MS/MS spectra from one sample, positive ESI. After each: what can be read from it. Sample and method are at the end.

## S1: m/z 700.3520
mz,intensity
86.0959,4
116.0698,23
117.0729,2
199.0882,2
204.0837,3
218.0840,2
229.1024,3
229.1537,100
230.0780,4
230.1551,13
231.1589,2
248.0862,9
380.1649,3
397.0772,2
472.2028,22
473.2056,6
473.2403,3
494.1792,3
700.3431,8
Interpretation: Unknown. Elutes at 2.2 min.

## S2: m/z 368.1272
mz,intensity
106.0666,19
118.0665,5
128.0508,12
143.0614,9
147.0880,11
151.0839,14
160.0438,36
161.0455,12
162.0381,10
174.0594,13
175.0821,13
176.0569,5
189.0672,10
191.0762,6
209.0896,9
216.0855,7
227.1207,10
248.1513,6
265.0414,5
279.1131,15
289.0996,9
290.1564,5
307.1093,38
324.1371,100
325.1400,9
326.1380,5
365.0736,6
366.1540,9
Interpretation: Likely formula C16H21N3O5S ([M+H]+, ion C16H22N3O5S+). Elutes at 2.2 min.
Peak assignments: 106.0666 C4H12NS+ | 118.0665 C5H12NS+ | 128.0508 C6H10NS+ | 162.0381 C5H8NO5+ | 209.0896 C10H13N2O3+ | 216.0855 C9H14NO5+ | 227.1207 C11H19N2OS+ | 265.0414 C15H9N2OS+ | 279.1131 C14H19N2O2S+ (C2H3NO3 lost) | 289.0996 C15H17N2O2S+ (CH5NO3 lost) | 307.1093 C15H19N2O3S+ (CH3NO2 lost) | 324.1371 C15H22N3O3S+ (CO2 lost)
Structure candidates for C16H21N3O5S [M+H]+, most likely first: CC1(C)SC(C(NC(=O)C(N)c2ccccc2)C(=O)O)NC1C(=O)O 51% | other 49%

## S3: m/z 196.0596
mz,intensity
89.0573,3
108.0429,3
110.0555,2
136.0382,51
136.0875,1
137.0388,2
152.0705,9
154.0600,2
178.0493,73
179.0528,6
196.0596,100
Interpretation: The ion is C9H10NO4+. Elutes at 2.3 min.
Peak assignments: 136.0382 C7H6NO2+ (C2H4O2 lost) | 152.0705 C8H10NO2+ (CO2 lost) | 178.0493 C9H8NO3+ (H2O lost) | 196.0596 C9H10NO4+ (precursor)

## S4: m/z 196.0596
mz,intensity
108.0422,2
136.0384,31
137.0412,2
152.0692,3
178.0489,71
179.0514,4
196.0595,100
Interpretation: C9H9NO4, seen as [M+H]+. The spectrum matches N-Acetyl Mesalazine, CC(=O)Nc1ccc(O)c(C(=O)O)c1 (MSI level 2). Elutes at 2.3 min.
Peak assignments: 136.0384 C7H6NO2+ (C2H4O2 lost) | 152.0692 C8H10NO2+ (CO2 lost) | 178.0489 C9H8NO3+ (H2O lost) | 196.0595 C9H10NO4+ (precursor)

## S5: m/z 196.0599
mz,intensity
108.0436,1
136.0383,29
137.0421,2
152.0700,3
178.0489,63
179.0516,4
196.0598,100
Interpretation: The ion is C9H10NO4+. Elutes at 2.4 min.
Peak assignments: 136.0383 C7H6NO2+ (C2H4O2 lost) | 152.0700 C8H10NO2+ (CO2 lost) | 178.0489 C9H8NO3+ (H2O lost) | 196.0598 C9H10NO4+ (precursor)

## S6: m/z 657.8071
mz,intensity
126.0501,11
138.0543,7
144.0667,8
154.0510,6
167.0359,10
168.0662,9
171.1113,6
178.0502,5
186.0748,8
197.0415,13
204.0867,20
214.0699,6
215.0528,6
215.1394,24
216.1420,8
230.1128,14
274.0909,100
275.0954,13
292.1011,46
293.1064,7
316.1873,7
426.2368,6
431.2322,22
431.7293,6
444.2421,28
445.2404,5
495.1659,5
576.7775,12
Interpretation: Unassigned. Elutes at 2.4 min.

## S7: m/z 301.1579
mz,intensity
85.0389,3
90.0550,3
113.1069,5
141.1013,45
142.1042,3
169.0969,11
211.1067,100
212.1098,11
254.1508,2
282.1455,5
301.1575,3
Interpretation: Precursor ion composition C14H25N2O3S+; no structure assigned. Elutes at 2.5 min.
Peak assignments: 113.1069 C6H13N2+ | 141.1013 C7H13N2O+ | 169.0969 C8H13N2O2+ | 211.1067 C10H15N2O3+ (C4H10S lost) | 301.1575 C14H25N2O3S+ (precursor)

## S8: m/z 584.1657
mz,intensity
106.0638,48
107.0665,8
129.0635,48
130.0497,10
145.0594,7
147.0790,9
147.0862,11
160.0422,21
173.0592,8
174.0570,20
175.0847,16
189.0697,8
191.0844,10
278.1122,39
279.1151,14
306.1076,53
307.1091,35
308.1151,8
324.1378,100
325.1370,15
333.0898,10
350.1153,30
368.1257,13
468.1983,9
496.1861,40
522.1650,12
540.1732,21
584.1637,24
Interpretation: Formula only (level 4): C21H23F2N9O9, [M+H]+. Elutes at 2.6 min.
Peak assignments: 106.0638 C7H8N+ | 130.0497 C5H8NO3+ | 145.0594 C5H9N2O3+ | 147.0862 C4H11N4O2+ | 496.1861 C19H24F2N9O5+ (C2O4 lost) | 540.1732 C20H24F2N9O7+ (CO2 lost) | 584.1637 C21H24F2N9O9+ (precursor)

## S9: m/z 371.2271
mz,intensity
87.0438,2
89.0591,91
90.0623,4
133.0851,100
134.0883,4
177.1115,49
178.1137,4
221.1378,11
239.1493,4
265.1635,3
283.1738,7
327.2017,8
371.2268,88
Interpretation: C16H34O9, seen as [M+H]+; assigned to Octaethylene glycol, OCCOCCOCCOCCOCCOCCOCCOCCO. Elutes at 2.7 min.
Peak assignments: 89.0591 C4H9O2+ from *CCOCCO | 133.0851 C6H13O3+ from *CCOCCOCCO | 177.1115 C8H17O4+ from *CCOCCOCCOCCO | 221.1378 C10H21O5+ from *CCOCCOCCOCCOCCO | 283.1738 C12H27O7+ from *OCCOCCOCCOCCOCCOCCO | 371.2268 C16H35O9+ (precursor)
Structure candidates for C16H34O9 [M+H]+, most likely first: Octaethylene glycol, OCCOCCOCCOCCOCCOCCOCCOCCO 91% | other 9%

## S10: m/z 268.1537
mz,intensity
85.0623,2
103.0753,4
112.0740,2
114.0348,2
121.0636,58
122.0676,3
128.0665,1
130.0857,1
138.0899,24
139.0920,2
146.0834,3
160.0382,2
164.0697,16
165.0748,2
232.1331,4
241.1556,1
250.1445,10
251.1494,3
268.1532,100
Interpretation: Likely formula C14H21NO4 ([M+H]+, ion C14H22NO4+). Elutes at 2.9 min.
Peak assignments: 103.0753 C5H11O2+ | 112.0740 C6H10NO+ | 121.0636 C8H9O+ | 138.0899 C8H12NO+ | 164.0697 C9H10NO2+ | 232.1331 C14H18NO2+ (2 H2O lost) | 268.1532 C14H22NO4+ (precursor)
Structure candidates for C14H21NO4 [M+H]+, most likely first: CC(C)(CO)C(O)C(=O)NCCc1ccc(O)cc1 (in silico) 22% | other 78%

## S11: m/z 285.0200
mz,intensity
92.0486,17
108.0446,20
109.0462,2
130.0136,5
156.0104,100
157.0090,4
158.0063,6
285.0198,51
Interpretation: [M+H]+ of C10H9ClN4O2S. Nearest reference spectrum Sulfachloropyridazine, Nc1ccc(S(=O)(=O)Nc2ccc(Cl)nn2)cc1; the fit is partial, so an isomer is as likely. Elutes at 3.0 min.
Peak assignments: 92.0486 C6H6N+ | 108.0446 C6H6NO+ | 156.0104 C6H6NO2S+ | 285.0198 C10H10ClN4O2S+ (precursor)

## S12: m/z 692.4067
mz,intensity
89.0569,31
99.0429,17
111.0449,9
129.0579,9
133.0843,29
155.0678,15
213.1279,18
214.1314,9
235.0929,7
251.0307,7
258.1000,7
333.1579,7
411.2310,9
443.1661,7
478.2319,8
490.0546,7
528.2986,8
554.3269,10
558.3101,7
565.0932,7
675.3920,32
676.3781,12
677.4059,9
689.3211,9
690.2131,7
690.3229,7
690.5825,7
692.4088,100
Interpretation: No annotation. Elutes at 3.2 min.

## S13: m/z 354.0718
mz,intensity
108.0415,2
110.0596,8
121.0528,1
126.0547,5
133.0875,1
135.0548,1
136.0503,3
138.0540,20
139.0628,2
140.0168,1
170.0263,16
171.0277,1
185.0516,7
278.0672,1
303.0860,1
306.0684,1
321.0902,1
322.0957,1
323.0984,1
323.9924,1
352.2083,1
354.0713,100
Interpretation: Putatively 4'-O-Demethyl pantoprazole sulfide (C15H13F2N3O3S, [M+H]+): COc1c(CSc2nc3ccc(OC(F)F)cc3[nH]2)[nH]ccc1=O. Elutes at 3.6 min.
Peak assignments: 140.0168 C3H7FNO2S+ | 354.0713 C15H14F2N3O3S+ (precursor)

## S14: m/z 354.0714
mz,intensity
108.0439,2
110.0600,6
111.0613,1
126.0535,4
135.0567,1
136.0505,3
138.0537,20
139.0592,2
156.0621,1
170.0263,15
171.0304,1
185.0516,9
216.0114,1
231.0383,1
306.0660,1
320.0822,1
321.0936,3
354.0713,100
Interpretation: Neutral formula C15H13F2N3O3S ([M+H]+); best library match 4'-O-Demethyl pantoprazole sulfide, SMILES COc1c(CSc2nc3ccc(OC(F)F)cc3[nH]2)[nH]ccc1=O. Regioisomers cannot be ruled out by MS2. Elutes at 3.6 min.
Peak assignments: 126.0535 C6H8NO2+ from *c1[nH]ccc(=O)c1OC | 138.0537 C7H8NO2+ from *Cc1[nH]ccc(=O)c1OC | 306.0660 C14H10F2N3O3+ (CH4S lost) | 320.0822 C15H12F2N3O3+ (H2S lost) | 354.0713 C15H14F2N3O3S+ (precursor)

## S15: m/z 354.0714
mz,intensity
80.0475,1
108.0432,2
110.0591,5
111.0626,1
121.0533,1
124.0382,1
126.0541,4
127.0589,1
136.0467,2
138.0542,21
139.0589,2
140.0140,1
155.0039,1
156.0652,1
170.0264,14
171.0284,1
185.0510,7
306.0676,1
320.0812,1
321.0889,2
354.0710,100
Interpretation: [M+H]+ of 4'-O-Demethyl pantoprazole sulfide (C15H13F2N3O3S); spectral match. COc1c(CSc2nc3ccc(OC(F)F)cc3[nH]2)[nH]ccc1=O. Elutes at 3.6 min.
Peak assignments: 108.0432 C6H6NO+ | 110.0591 C6H8NO+ | 320.0812 C15H12F2N3O3+ (H2S lost) | 354.0710 C15H14F2N3O3S+ (precursor)

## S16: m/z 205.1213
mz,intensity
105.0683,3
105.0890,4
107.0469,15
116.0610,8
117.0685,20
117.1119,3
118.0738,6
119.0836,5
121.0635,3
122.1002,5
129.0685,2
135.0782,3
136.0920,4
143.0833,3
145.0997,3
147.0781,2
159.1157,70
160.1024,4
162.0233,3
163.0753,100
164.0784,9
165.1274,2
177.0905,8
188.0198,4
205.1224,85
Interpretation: C13H18O3, seen as [M+H-H2O]+; assigned to 2-Hydroxyibuprofen, CC(C(=O)O)c1ccc(CC(C)(C)O)cc1. Elutes at 3.7 min.
Peak assignments: 105.0890 C5H13O2+ | 117.0685 C9H9+ (C4H8O2 lost) | 119.0836 C9H11+ (C4H6O2 lost) | 159.1157 C12H15+ (CH2O2 lost) | 163.0753 C10H11O2+ (C3H6 lost) | 177.0905 C11H13O2+ (C2H4 lost) | 205.1224 C13H17O2+ (precursor)
Structure candidates for C13H18O3 [M+H-H2O]+, most likely first: 2-Hydroxyibuprofen, CC(C(=O)O)c1ccc(CC(C)(C)O)cc1 91% | 1-Hydroxyibuprofen, CC(C(=O)O)c1ccc(C(O)C(C)C)cc1 3% | other 6%

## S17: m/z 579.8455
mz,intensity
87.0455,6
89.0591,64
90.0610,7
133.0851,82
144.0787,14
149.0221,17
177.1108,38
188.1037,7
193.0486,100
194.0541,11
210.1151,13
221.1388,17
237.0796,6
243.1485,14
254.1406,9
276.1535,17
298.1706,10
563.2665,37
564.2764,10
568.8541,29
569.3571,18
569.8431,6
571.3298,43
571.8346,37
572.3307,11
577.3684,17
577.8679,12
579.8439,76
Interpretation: Unknown. Elutes at 3.7 min.

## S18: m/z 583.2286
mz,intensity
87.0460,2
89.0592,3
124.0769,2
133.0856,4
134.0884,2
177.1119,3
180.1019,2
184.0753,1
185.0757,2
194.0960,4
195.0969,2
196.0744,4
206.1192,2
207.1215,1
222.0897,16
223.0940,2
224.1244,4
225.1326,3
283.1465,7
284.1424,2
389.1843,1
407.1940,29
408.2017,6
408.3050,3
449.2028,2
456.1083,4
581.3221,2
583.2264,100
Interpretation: Likely formula C30H34N2O10 ([M+H]+, ion C30H35N2O10+). Elutes at 3.9 min.
Peak assignments: 89.0592 C4H9O2+ | 133.0856 C6H13O3+ | 177.1119 C8H17O4+ | 180.1019 C10H14NO2+ | 184.0753 C12H10NO+ | 185.0757 C4H13N2O6+ | 194.0960 C14H12N+ | 195.0969 C6H15N2O5+ | 196.0744 C13H10NO+ | 207.1215 C9H19O5+ | 222.0897 C15H12NO+ | 225.1326 C9H21O6+ | 284.1424 C21H18N+ | 407.1940 C24H27N2O4+ | 449.2028 C26H29N2O5+ | 583.2264 C30H35N2O10+ (precursor)
Structure candidates for C30H34N2O10 [M+H]+, most likely first: COc1ccccc1OCCNCC(COc1cccc2[nH]c3ccccc3c12)OC1OC(C(=O)O)C(O)C(O)C1O 30% | COc1ccccc1OCCN(CC(O)COc1cccc2[nH]c3ccccc3c12)C1OC(C(=O)O)C(O)C(O)C1O 24% | COc1ccccc1OCCNCC(O)COc1cccc2c1c1ccccc1n2C1OC(C(=O)O)C(O)C(O)C1O (in silico) 4% | COc1ccccc1OCCNCC(COC1OC(C(=O)O)C(O)C(O)C1O)Oc1cccc2[nH]c3ccccc3c12 3% | other 39%

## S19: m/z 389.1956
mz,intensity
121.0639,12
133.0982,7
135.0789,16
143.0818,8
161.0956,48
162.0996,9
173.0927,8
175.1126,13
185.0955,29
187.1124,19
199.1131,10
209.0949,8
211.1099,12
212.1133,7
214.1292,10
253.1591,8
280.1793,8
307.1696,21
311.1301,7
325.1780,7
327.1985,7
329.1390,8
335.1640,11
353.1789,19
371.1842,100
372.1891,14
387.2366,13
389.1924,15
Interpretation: Likely formula C22H28O6 ([M+H]+, ion C22H29O6+). Likely class: Steroids and steroid derivatives. Elutes at 3.9 min.
Peak assignments: 121.0639 C8H9O+ | 135.0789 C9H11O+ | 161.0956 C11H13O+ | 185.0955 C13H13O+ | 209.0949 C15H13O+ | 211.1099 C15H15O+ | 325.1780 C21H25O3+ (CH2O2 + H2O lost) | 335.1640 C22H23O3+ (3 H2O lost) | 371.1842 C22H27O5+ (H2O lost) | 389.1924 C22H29O6+ (precursor)
Structure candidates for C22H28O6 [M+H]+, most likely first: CC1CC2C(C(O)CC3(C)C2CCC3(O)C(=O)C(=O)O)C2(C)C=CC(=O)C=C12 (in silico) 16% | other 84%

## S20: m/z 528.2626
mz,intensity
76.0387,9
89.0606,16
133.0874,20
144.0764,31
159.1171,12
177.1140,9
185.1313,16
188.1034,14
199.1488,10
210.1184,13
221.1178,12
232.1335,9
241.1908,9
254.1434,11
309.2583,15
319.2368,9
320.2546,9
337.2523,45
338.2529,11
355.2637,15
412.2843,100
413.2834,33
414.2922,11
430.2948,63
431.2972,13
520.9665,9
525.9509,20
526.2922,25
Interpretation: The ion is C26H42NO8S+. Elutes at 3.9 min.
Peak assignments: 76.0387 C2H6NO2+ | 133.0874 C9H11N+• | 185.1313 C14H17+ | 199.1488 C12H23S+ | 221.1178 C10H21O3S+ | 232.1335 C11H22NO2S+ | 309.2583 C20H37S+ | 320.2546 C20H34NO2+ | 355.2637 C21H39O2S+ | 412.2843 C23H42NO3S+ | 413.2834 C23H41O6+ | 430.2948 C26H40NO4+ (H2O4S lost)

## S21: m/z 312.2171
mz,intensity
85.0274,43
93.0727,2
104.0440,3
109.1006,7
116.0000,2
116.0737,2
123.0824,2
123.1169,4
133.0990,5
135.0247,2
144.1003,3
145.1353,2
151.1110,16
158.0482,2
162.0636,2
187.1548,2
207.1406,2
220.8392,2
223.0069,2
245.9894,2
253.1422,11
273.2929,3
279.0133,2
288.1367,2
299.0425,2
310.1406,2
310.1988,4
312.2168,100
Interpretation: [M+H]+ of CAR 10:2, C17H29NO4 (rule-based lipid annotation). Elutes at 3.9 min.
Peak assignments: 85.0274 C4H5O2+ | 109.1006 C8H13+ | 123.1169 C9H15+ | 133.0990 C10H13+ | 144.1003 C7H14NO2+ | 151.1110 C10H15O+ | 253.1422 C14H21O4+ (C3H9N lost) | 312.2168 C17H30NO4+ (precursor)

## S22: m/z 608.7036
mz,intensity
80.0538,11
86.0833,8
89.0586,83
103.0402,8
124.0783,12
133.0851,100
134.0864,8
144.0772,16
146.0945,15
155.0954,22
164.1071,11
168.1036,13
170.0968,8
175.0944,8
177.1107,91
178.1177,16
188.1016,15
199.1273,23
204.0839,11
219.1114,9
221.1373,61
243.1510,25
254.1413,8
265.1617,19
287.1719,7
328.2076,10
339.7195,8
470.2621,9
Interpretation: Unassigned. Elutes at 4.1 min.

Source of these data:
Species: Homo sapiens
MS platform: maXis
Study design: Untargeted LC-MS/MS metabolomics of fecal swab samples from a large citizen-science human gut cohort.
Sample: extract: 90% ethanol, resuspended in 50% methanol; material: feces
Title: AmericanGut3K dataset
Keywords: Fecal
Accession: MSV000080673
